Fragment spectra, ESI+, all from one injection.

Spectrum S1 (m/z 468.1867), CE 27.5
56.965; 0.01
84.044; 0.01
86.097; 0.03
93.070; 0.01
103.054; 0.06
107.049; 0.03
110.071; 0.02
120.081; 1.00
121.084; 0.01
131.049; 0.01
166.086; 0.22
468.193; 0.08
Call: The ion is best explained as C22H30NO10+.
Peak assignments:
166.086 C9H12NO2+
103.054 C8H7+

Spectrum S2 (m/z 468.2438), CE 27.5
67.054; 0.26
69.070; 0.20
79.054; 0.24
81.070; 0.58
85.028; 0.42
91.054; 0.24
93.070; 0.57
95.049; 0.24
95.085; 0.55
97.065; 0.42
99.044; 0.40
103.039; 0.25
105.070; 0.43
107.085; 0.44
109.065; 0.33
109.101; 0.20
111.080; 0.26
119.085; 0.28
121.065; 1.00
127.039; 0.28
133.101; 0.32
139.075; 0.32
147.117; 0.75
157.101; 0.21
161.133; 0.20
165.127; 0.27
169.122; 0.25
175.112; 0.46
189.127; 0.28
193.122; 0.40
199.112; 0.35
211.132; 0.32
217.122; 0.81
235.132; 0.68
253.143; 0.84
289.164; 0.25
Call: C20H38NO11+; most likely C20H34O11 as [M+NH4]+. No structure assigned. (p = 0.95).
Peak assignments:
289.164 C14H25O6+
253.143 C14H21O4+
235.132 C14H19O3+
217.122 C14H17O2+
211.132 C12H19O3+
199.112 C14H15O+
193.122 C12H17O2+
189.127 C13H17O+
175.112 C12H15O+
169.122 C10H17O2+
165.127 C11H17O+
161.133 C12H17+
157.101 C12H13+
147.117 C11H15+
139.075 C8H11O2+
133.101 C10H13+
127.039 C6H7O3+
121.065 C8H9O+
119.085 C9H11+
111.080 C7H11O+
109.101 C8H13+
109.065 C7H9O+
107.085 C8H11+
105.070 C8H9+
103.039 C4H7O3+
99.044 C5H7O2+
97.065 C6H9O+
95.085 C7H11+
95.049 C6H7O+
93.070 C7H9+
91.054 C7H7+
85.028 C4H5O2+
81.070 C6H9+
79.054 C6H7+
69.070 C5H9+
67.054 C5H7+

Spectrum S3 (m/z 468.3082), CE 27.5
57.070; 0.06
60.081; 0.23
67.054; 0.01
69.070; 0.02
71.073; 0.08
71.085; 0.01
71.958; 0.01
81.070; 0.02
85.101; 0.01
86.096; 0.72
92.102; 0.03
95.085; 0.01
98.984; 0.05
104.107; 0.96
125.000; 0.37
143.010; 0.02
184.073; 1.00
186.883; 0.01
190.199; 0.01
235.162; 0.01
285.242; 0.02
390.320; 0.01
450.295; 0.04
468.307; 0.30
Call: Lipid: LPC 14:0 (C22H46NO7P, [M+H]+).
Peak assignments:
468.307 C22H47NO7P+ precursor
184.073 C5H15NO4P+
125.000 C2H6O4P+
104.107 C5H14NO+
98.984 H4O4P+
86.096 C5H12N+
60.081 C3H10N+
57.070 C4H9+

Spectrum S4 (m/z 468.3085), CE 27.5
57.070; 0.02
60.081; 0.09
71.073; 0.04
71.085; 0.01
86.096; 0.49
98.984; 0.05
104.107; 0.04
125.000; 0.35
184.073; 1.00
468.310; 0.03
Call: Level 3: LPC 14:0 | C22H46NO7P | [M+H]+. The spectrum gives chain length, not branching or attachment site.
Peak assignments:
468.310 C22H47NO7P+ precursor
184.073 C5H15NO4P+
125.000 C2H6O4P+
104.107 C5H14NO+
98.984 H4O4P+
86.096 C5H12N+
60.081 C3H10N+

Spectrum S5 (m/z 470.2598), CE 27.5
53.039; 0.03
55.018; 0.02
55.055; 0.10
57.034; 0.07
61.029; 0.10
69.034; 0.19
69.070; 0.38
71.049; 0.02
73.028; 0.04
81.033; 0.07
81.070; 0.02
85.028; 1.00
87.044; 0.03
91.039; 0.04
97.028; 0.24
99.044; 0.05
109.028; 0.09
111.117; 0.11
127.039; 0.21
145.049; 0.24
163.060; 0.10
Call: C20H40NO11+; most likely C20H36O11 as [M+NH4]+. No structure assigned. Likely class: Fatty Acyls. (p = 0.98).
Peak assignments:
163.060 C6H11O5+
145.049 C6H9O4+
127.039 C6H7O3+
111.117 C8H15+
109.028 C6H5O2+
99.044 C5H7O2+
97.028 C5H5O2+
91.039 C3H7O3+
85.028 C4H5O2+
81.033 C5H5O+
73.028 C3H5O2+
69.070 C5H9+
69.034 C4H5O+
61.029 C2H5O2+
57.034 C3H5O+
55.055 C4H7+

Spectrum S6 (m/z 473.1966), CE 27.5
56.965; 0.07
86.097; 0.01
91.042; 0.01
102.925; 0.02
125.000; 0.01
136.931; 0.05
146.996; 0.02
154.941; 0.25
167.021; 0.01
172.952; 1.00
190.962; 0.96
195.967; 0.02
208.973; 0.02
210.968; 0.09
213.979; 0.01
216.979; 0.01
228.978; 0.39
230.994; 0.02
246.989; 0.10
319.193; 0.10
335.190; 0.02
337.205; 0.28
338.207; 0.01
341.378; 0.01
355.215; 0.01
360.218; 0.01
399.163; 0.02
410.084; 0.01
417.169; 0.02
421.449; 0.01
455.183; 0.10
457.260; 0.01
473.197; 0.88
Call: No annotation.

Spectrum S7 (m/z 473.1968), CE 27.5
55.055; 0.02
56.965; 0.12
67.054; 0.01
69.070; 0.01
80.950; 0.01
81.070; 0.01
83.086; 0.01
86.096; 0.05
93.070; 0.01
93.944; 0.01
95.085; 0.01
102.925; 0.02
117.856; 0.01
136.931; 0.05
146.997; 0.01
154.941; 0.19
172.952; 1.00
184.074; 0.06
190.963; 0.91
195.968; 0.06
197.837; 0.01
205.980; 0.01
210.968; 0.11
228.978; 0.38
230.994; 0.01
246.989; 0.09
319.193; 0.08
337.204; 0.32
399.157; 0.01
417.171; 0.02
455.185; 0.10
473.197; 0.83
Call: No confident match or formula.

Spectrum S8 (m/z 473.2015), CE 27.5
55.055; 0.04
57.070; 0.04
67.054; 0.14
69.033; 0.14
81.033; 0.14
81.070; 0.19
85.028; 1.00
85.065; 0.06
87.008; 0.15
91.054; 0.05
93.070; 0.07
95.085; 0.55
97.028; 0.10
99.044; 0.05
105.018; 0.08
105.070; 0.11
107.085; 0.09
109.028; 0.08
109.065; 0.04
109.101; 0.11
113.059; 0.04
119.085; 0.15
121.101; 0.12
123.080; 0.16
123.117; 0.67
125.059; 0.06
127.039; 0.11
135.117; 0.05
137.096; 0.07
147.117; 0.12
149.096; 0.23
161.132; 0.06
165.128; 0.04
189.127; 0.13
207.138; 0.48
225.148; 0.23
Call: Composition C22H33O11+; not identified further. (p = 0.97).
Peak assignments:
225.148 C13H21O3+
207.138 C13H19O2+
189.127 C13H17O+
165.128 C11H17O+
161.132 C12H17+
149.096 C10H13O+
147.117 C11H15+
137.096 C9H13O+
135.117 C10H15+
127.039 C6H7O3+
125.059 C7H9O2+
123.117 C9H15+
123.080 C8H11O+
121.101 C9H13+
119.085 C9H11+
113.059 C6H9O2+
109.101 C8H13+
109.065 C7H9O+
109.028 C6H5O2+
107.085 C8H11+
105.070 C8H9+
105.018 C3H5O4+
99.044 C5H7O2+
97.028 C5H5O2+
95.085 C7H11+
93.070 C7H9+
91.054 C7H7+
87.008 C3H3O3+
85.065 C5H9O+
85.028 C4H5O2+
81.070 C6H9+
81.033 C5H5O+
69.033 C4H5O+
67.054 C5H7+

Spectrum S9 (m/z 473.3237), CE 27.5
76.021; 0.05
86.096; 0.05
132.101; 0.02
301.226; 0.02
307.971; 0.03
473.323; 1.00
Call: Unknown.

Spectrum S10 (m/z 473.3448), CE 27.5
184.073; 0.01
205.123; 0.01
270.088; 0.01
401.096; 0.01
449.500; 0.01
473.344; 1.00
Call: No annotation.

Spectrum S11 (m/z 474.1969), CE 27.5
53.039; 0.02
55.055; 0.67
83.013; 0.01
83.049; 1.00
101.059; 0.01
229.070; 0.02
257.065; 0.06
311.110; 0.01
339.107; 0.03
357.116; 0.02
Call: Ion formula probably C21H32NO11+. (p = 0.87).
Peak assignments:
257.065 C11H13O7+
83.049 C5H7O+
55.055 C4H7+

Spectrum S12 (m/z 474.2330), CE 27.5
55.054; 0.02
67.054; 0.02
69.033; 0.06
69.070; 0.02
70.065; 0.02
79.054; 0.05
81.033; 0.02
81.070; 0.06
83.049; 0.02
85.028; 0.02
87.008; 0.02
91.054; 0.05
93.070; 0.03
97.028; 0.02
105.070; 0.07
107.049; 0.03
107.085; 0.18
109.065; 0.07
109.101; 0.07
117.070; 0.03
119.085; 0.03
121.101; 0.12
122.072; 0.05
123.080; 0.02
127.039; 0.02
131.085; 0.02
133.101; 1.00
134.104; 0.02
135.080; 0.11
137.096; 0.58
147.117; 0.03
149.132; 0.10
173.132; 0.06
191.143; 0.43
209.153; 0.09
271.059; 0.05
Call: C22H36NO10+; most likely C22H32O10 as [M+NH4]+. No structure assigned. Likely class: Fatty Acyls. (p = 0.97).
Peak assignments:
209.153 C13H21O2+
191.143 C13H19O+
173.132 C13H17+
149.132 C11H17+
137.096 C9H13O+
135.080 C9H11O+
133.101 C10H13+
121.101 C9H13+
109.101 C8H13+
109.065 C7H9O+
107.085 C8H11+
105.070 C8H9+
91.054 C7H7+
81.070 C6H9+
79.054 C6H7+
69.033 C4H5O+
Candidates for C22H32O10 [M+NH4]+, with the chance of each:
CC1=CC(=O)CC(C)(C)C1C=CC(C)OC1OC(COC(=O)CC(=O)O)C(O)C(O)C1O (in silico) (0.18)
not listed (0.82)

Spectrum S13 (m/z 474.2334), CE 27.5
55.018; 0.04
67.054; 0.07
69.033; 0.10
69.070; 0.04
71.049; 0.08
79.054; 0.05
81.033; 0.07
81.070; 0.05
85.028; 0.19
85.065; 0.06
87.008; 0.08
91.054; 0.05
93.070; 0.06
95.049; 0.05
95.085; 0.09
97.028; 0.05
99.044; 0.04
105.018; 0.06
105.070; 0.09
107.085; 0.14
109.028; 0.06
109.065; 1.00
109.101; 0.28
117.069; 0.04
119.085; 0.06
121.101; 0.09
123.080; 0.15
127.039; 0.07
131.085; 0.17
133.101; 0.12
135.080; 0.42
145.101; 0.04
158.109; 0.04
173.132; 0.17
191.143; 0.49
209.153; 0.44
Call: C22H36NO10+; most likely C22H32O10 as [M+NH4]+. No structure assigned. (p = 0.98).
Peak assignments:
209.153 C13H21O2+
191.143 C13H19O+
173.132 C13H17+
135.080 C9H11O+
133.101 C10H13+
131.085 C10H11+
127.039 C6H7O3+
123.080 C8H11O+
121.101 C9H13+
119.085 C9H11+
117.069 C9H9+
109.101 C8H13+
109.065 C7H9O+
109.028 C6H5O2+
107.085 C8H11+
105.070 C8H9+
105.018 C3H5O4+
99.044 C5H7O2+
97.028 C5H5O2+
95.085 C7H11+
95.049 C6H7O+
93.070 C7H9+
91.054 C7H7+
87.008 C3H3O3+
85.065 C5H9O+
85.028 C4H5O2+
81.070 C6H9+
81.033 C5H5O+
79.054 C6H7+
71.049 C4H7O+
69.033 C4H5O+
67.054 C5H7+
55.018 C3H3O+

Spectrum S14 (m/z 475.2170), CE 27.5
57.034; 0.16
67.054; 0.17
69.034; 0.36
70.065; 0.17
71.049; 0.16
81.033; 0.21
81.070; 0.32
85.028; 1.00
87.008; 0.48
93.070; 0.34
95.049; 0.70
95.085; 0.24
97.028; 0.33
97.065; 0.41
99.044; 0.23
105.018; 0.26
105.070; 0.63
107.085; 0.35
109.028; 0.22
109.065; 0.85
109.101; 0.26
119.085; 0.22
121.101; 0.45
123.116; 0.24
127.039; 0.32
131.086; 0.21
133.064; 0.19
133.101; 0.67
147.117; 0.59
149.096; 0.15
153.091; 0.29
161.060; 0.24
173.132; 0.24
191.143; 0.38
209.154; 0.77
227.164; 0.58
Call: Level 4: C22H34O11 | [M+H]+.
Peak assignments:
227.164 C13H23O3+
209.154 C13H21O2+
191.143 C13H19O+
173.132 C13H17+
161.060 C10H9O2+
153.091 C9H13O2+
149.096 C10H13O+
147.117 C11H15+
133.101 C10H13+
133.064 C9H9O+
131.086 C10H11+
127.039 C6H7O3+
123.116 C9H15+
121.101 C9H13+
119.085 C9H11+
109.101 C8H13+
109.065 C7H9O+
109.028 C6H5O2+
107.085 C8H11+
105.070 C8H9+
105.018 C3H5O4+
99.044 C5H7O2+
97.065 C6H9O+
97.028 C5H5O2+
95.085 C7H11+
95.049 C6H7O+
93.070 C7H9+
87.008 C3H3O3+
85.028 C4H5O2+
81.070 C6H9+
81.033 C5H5O+
71.049 C4H7O+
69.034 C4H5O+
67.054 C5H7+
57.034 C3H5O+

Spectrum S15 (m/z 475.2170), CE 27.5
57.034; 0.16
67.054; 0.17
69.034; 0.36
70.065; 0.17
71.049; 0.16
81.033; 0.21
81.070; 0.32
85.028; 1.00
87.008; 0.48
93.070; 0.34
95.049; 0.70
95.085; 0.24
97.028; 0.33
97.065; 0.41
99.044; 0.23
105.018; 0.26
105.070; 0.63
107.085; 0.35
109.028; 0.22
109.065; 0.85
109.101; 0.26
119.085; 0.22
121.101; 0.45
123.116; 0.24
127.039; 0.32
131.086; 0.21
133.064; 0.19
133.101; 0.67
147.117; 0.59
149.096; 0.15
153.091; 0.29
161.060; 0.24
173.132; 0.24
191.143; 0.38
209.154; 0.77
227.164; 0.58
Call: Best formula C22H34O11 as [M+H]+; not identified further.
Peak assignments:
227.164 C13H23O3+
209.154 C13H21O2+
191.143 C13H19O+
173.132 C13H17+
161.060 C10H9O2+
153.091 C9H13O2+
149.096 C10H13O+
147.117 C11H15+
133.101 C10H13+
133.064 C9H9O+
131.086 C10H11+
127.039 C6H7O3+
123.116 C9H15+
121.101 C9H13+
119.085 C9H11+
109.101 C8H13+
109.065 C7H9O+
109.028 C6H5O2+
107.085 C8H11+
105.070 C8H9+
105.018 C3H5O4+
99.044 C5H7O2+
97.065 C6H9O+
97.028 C5H5O2+
95.085 C7H11+
95.049 C6H7O+
93.070 C7H9+
87.008 C3H3O3+
85.028 C4H5O2+
81.070 C6H9+
81.033 C5H5O+
71.049 C4H7O+
69.034 C4H5O+
67.054 C5H7+
57.034 C3H5O+

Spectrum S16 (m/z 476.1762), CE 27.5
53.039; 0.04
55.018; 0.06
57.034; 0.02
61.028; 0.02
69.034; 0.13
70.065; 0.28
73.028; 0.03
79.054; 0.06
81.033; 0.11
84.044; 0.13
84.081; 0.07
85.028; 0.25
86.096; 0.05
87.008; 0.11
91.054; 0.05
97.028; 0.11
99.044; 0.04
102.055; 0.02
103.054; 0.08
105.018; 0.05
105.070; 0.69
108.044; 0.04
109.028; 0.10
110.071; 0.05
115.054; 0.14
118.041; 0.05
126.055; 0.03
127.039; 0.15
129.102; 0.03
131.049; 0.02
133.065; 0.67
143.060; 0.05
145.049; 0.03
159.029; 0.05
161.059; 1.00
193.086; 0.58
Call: Composition C20H30NO12+; not identified further. Likely class: Organooxygen compounds. (p = 1.00).
Peak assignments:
193.086 C11H13O3+
161.059 C10H9O2+
159.029 C6H7O5+
133.065 C9H9O+
127.039 C6H7O3+
115.054 C9H7+
109.028 C6H5O2+
105.070 C8H9+
105.018 C3H5O4+
103.054 C8H7+
97.028 C5H5O2+
91.054 C7H7+
87.008 C3H3O3+
85.028 C4H5O2+
81.033 C5H5O+
79.054 C6H7+
69.034 C4H5O+
55.018 C3H3O+

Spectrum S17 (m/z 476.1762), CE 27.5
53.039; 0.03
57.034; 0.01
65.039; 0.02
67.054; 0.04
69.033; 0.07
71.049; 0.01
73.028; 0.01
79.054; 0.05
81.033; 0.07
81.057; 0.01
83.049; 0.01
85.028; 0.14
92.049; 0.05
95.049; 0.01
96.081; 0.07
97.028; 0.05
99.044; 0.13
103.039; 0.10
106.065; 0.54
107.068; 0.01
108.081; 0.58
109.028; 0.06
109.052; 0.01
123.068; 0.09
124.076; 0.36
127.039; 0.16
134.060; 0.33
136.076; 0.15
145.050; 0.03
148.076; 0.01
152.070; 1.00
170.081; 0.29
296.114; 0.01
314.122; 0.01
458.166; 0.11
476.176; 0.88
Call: Composition C20H30NO12+; not identified further. (p = 1.00).
Peak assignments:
476.176 C20H30NO12+ precursor
458.166 C20H28NO11+ (loss of H2O)
170.081 C8H12NO3+
152.070 C8H10NO2+
136.076 C8H10NO+
134.060 C8H8NO+
127.039 C6H7O3+
124.076 C7H10NO+
109.028 C6H5O2+
108.081 C7H10N+
106.065 C7H8N+
103.039 C4H7O3+
99.044 C5H7O2+
97.028 C5H5O2+
96.081 C6H10N+
92.049 C6H6N+
85.028 C4H5O2+
81.033 C5H5O+
79.054 C6H7+
69.033 C4H5O+

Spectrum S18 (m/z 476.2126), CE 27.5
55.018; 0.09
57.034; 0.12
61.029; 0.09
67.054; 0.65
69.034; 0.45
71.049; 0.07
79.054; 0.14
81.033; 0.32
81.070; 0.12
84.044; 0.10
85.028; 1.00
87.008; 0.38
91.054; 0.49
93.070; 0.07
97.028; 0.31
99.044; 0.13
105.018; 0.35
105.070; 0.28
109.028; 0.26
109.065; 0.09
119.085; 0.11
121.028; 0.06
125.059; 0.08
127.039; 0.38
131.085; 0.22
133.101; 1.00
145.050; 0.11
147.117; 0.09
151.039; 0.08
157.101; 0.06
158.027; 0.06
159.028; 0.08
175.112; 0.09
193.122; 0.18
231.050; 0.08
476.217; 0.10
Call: Composition C21H34NO11+; not identified further. (p = 1.00).
Peak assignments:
476.217 C21H34NO11+ precursor
231.050 C9H11O7+
193.122 C12H17O2+
175.112 C12H15O+
159.028 C6H7O5+
157.101 C12H13+
151.039 C8H7O3+
147.117 C11H15+
145.050 C6H9O4+
133.101 C10H13+
131.085 C10H11+
127.039 C6H7O3+
125.059 C7H9O2+
121.028 C7H5O2+
119.085 C9H11+
109.065 C7H9O+
109.028 C6H5O2+
105.070 C8H9+
105.018 C3H5O4+
99.044 C5H7O2+
97.028 C5H5O2+
93.070 C7H9+
91.054 C7H7+
87.008 C3H3O3+
85.028 C4H5O2+
81.070 C6H9+
81.033 C5H5O+
79.054 C6H7+
71.049 C4H7O+
69.034 C4H5O+
67.054 C5H7+
61.029 C2H5O2+
57.034 C3H5O+
55.018 C3H3O+

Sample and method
Study organism: Glycine max
MS platform: Q Exactive
Study: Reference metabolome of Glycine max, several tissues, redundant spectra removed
